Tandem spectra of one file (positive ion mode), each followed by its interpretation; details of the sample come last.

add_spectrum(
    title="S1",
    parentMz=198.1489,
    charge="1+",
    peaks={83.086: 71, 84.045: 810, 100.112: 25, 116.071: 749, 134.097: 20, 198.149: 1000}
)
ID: Ion formula C11H20NO2+; adduct and structure open. RT 382 s.
Annotated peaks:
- 83.086: C6H11+
- 84.045: C4H6NO+
- 116.071: C5H10NO2+ loss of C6H10
- 198.149: C11H20NO2+ precursor

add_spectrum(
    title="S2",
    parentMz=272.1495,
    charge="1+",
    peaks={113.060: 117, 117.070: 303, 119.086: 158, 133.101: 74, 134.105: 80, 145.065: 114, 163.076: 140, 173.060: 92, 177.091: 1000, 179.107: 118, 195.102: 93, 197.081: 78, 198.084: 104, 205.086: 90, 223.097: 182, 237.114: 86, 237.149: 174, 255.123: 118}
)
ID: Ion C13H22NO5+, likely [M+NH4]+ of C13H18O5; structure open. RT 383 s.
Annotated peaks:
- 113.060: C6H9O2+
- 117.070: C9H9+
- 119.086: C9H11+
- 145.065: C10H9O+
- 163.076: C10H11O2+
- 173.060: C11H9O2+ loss of C2H13NO3
- 177.091: C11H13O2+ loss of C2H9NO3
- 179.107: C11H15O2+ loss of C2H7NO3
- 195.102: C11H15O3+ loss of C2H7NO2
- 197.081: C10H13O4+ loss of C3H9NO
- 205.086: C12H13O3+ loss of CH9NO2
- 223.097: C12H15O4+ loss of CH7NO
- 255.123: C13H19O5+ loss of NH3

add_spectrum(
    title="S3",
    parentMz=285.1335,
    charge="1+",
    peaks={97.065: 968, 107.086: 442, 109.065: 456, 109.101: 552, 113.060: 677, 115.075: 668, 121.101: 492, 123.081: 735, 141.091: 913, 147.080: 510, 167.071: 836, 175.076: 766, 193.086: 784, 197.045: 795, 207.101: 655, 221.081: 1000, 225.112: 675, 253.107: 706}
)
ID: Ion C14H21O6+, likely [M+H]+ of C14H20O6; structure open. RT 378 s.
Annotated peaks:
- 97.065: C6H9O+
- 107.086: C8H11+
- 109.065: C7H9O+
- 109.101: C8H13+
- 113.060: C6H9O2+
- 115.075: C6H11O2+
- 141.091: C8H13O2+
- 147.080: C10H11O+
- 167.071: C9H11O3+
- 175.076: C11H11O2+
- 193.086: C11H13O3+ loss of C3H8O3
- 197.045: C9H9O5+ loss of C5H12O
- 207.101: C12H15O3+ loss of C2H6O3
- 221.081: C12H13O4+ loss of C2H8O2
- 225.112: C12H17O4+ loss of C2H4O2
- 253.107: C13H17O5+ loss of CH4O

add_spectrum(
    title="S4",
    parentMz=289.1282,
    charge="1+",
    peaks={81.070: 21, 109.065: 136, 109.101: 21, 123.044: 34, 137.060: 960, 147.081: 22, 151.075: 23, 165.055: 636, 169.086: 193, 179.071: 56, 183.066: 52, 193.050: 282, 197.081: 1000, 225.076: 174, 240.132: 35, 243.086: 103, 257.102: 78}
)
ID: Ion C13H21O7+, likely [M+H]+ of C13H20O7; structure open. RT 380 s.
Annotated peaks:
- 109.065: C7H9O+
- 137.060: C8H9O2+
- 169.086: C9H13O3+
- 179.071: C10H11O3+
- 183.066: C9H11O4+
- 193.050: C10H9O4+ loss of C3H12O3
- 197.081: C10H13O4+ loss of C3H8O3
- 225.076: C11H13O5+ loss of C2H8O2
- 243.086: C11H15O6+ loss of C2H6O
- 257.102: C12H17O6+ loss of CH4O

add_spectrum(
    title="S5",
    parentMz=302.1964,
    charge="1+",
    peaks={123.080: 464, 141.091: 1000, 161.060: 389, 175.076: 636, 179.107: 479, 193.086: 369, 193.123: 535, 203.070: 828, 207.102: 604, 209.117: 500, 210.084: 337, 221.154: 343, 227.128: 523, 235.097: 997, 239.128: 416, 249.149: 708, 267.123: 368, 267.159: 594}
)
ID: Ion C15H28NO5+, likely [M+NH4]+ of C15H24O5; structure open. RT 386 s.
Annotated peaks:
- 141.091: C8H13O2+
- 161.060: C10H9O2+
- 193.123: C12H17O2+
- 207.102: C12H15O3+ loss of C3H13NO2
- 209.117: C12H17O3+ loss of C3H11NO2
- 221.154: C14H21O2+ loss of CH7NO3
- 227.128: C12H19O4+ loss of C3H9NO
- 239.128: C13H19O4+ loss of C2H9NO
- 249.149: C15H21O3+ loss of 2 H2O + NH3
- 267.159: C15H23O4+ loss of H2O + NH3

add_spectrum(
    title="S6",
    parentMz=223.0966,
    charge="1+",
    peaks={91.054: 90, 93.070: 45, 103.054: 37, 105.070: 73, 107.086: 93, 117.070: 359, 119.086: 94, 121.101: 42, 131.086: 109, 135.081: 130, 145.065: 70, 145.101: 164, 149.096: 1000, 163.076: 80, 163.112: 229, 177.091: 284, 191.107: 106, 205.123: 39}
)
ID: Ion formula C12H15O4+; adduct and structure open. Possibly an in-source product of S2. RT 382 s.
Annotated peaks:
- 91.054: C7H7+
- 93.070: C7H9+
- 105.070: C8H9+
- 107.086: C8H11+
- 117.070: C9H9+
- 119.086: C9H11+
- 135.081: C9H11O+ loss of C3H4O3
- 145.065: C10H9O+ loss of C2H6O3
- 145.101: C11H13+ loss of CH2O4
- 149.096: C10H13O+ loss of C2H2O3
- 163.076: C10H11O2+ loss of C2H4O2
- 177.091: C11H13O2+ loss of CH2O2

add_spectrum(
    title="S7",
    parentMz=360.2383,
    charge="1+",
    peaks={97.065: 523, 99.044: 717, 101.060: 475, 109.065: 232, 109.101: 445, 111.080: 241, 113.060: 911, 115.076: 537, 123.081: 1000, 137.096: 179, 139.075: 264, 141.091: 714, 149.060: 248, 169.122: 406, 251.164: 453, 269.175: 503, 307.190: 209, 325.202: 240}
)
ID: Ion formula C18H34NO6+; adduct and structure open. RT 381 s.
Annotated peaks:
- 97.065: C6H9O+
- 99.044: C5H7O2+
- 101.060: C5H9O2+
- 109.065: C7H9O+
- 109.101: C8H13+
- 111.080: C7H11O+
- 113.060: C6H9O2+
- 115.076: C6H11O2+
- 137.096: C9H13O+
- 139.075: C8H11O2+
- 141.091: C8H13O2+
- 149.060: C9H9O2+
- 169.122: C10H17O2+
- 251.164: C15H23O3+
- 269.175: C15H25O4+ loss of C3H9NO2
- 307.190: C18H27O4+ loss of 2 H2O + NH3
- 325.202: C18H29O5+ loss of H2O + NH3

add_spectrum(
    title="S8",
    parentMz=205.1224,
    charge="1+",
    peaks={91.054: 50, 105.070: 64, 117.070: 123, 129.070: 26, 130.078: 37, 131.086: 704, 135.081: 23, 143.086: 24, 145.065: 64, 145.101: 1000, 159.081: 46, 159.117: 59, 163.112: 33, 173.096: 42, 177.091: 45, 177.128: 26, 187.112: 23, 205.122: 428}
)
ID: Ion formula C13H17O2+; adduct and structure open. RT 387 s.
Annotated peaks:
- 91.054: C7H7+
- 105.070: C8H9+
- 117.070: C9H9+ loss of C4H8O2
- 145.065: C10H9O+ loss of C3H8O
- 145.101: C11H13+ loss of C2H4O2
- 159.081: C11H11O+ loss of C2H6O
- 159.117: C12H15+ loss of CH2O2
- 173.096: C12H13O+ loss of CH4O
- 177.091: C11H13O2+ loss of C2H4
- 205.122: C13H17O2+ precursor

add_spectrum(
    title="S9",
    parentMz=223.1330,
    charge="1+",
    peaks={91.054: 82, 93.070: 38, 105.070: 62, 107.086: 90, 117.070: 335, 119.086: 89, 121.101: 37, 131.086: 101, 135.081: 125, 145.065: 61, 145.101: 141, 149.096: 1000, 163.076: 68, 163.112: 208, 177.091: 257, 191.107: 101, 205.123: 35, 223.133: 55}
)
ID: Ion formula C13H19O3+; adduct and structure open. Possibly formed in the source. RT 382 s.
Annotated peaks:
- 91.054: C7H7+
- 105.070: C8H9+
- 107.086: C8H11+
- 117.070: C9H9+
- 119.086: C9H11+
- 135.081: C9H11O+ loss of C4H8O2
- 145.065: C10H9O+ loss of C3H10O2
- 145.101: C11H13+ loss of C2H6O3
- 149.096: C10H13O+ loss of C3H6O2
- 163.076: C10H11O2+ loss of C3H8O
- 163.112: C11H15O+ loss of C2H4O2
- 177.091: C11H13O2+ loss of C2H6O
- 191.107: C12H15O2+ loss of CH4O
- 223.133: C13H19O3+ precursor

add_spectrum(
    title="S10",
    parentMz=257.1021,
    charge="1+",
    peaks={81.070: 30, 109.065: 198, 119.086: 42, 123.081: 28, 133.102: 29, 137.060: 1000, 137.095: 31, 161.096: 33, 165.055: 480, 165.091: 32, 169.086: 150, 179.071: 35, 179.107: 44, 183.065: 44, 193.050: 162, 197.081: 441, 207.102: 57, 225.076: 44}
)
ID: Ion C12H17O6+, likely [M+H]+ of C12H16O6; structure open. RT 380 s.
Annotated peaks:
- 109.065: C7H9O+
- 119.086: C9H11+
- 137.060: C8H9O2+
- 165.055: C9H9O3+ loss of C3H8O3
- 169.086: C9H13O3+ loss of C3H4O3
- 179.107: C11H15O2+ loss of CH2O4
- 183.065: C9H11O4+ loss of C3H6O2
- 193.050: C10H9O4+ loss of C2H8O2
- 197.081: C10H13O4+ loss of C2H4O2
- 225.076: C11H13O5+ loss of CH4O

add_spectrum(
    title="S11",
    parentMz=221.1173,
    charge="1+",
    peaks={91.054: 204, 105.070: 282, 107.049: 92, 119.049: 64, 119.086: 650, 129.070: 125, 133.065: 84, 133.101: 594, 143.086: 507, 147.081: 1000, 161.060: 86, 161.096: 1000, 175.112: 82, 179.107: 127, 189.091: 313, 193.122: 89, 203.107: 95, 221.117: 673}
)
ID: Ion formula C13H17O3+; adduct and structure open. RT 381 s.
Annotated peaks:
- 91.054: C7H7+
- 105.070: C8H9+
- 107.049: C7H7O+
- 119.049: C8H7O+
- 119.086: C9H11+
- 129.070: C10H9+ loss of C3H8O3
- 133.065: C9H9O+ loss of C4H8O2
- 143.086: C11H11+ loss of C2H6O3
- 147.081: C10H11O+ loss of C3H6O2
- 161.060: C10H9O2+ loss of C3H8O
- 161.096: C11H13O+ loss of C2H4O2
- 175.112: C12H15O+ loss of CH2O2
- 179.107: C11H15O2+ loss of C2H2O
- 189.091: C12H13O2+ loss of CH4O
- 193.122: C12H17O2+ loss of CO
- 203.107: C13H15O2+ loss of H2O
- 221.117: C13H17O3+ precursor

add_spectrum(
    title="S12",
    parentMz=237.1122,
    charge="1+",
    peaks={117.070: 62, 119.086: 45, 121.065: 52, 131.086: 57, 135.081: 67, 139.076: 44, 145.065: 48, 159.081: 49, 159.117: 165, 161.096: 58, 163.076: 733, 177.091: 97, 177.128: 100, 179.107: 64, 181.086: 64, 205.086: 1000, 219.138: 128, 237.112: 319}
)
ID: Ion formula C13H17O4+; adduct and structure open. RT 381 s.
Annotated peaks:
- 117.070: C9H9+
- 119.086: C9H11+
- 121.065: C8H9O+
- 135.081: C9H11O+
- 139.076: C8H11O2+ loss of C5H6O2
- 145.065: C10H9O+ loss of C3H8O3
- 159.081: C11H11O+ loss of C2H6O3
- 159.117: C12H15+ loss of CH2O4
- 161.096: C11H13O+ loss of C2H4O3
- 163.076: C10H11O2+ loss of C3H6O2
- 177.091: C11H13O2+ loss of C2H4O2
- 179.107: C11H15O2+ loss of C2H2O2
- 181.086: C10H13O3+ loss of C3H4O
- 205.086: C12H13O3+ loss of CH4O
- 237.112: C13H17O4+ precursor

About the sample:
Source: Pseudo-nitzschia cuspidata
Mass spectrometer: Q Exactive
Study design: Cultures of the diatom Pseudo-nitzschia cuspidata treated with jasmonic acid were analysed by LC-MS on a Q Exactive, alongside domoic acid and related standards, blanks and QC runs.
Treatment: jasmonic acid
Method: Q Exactive
Data set: 220420 PcuspJA EnvMetabOrbi
Keywords: Ocean
Accession: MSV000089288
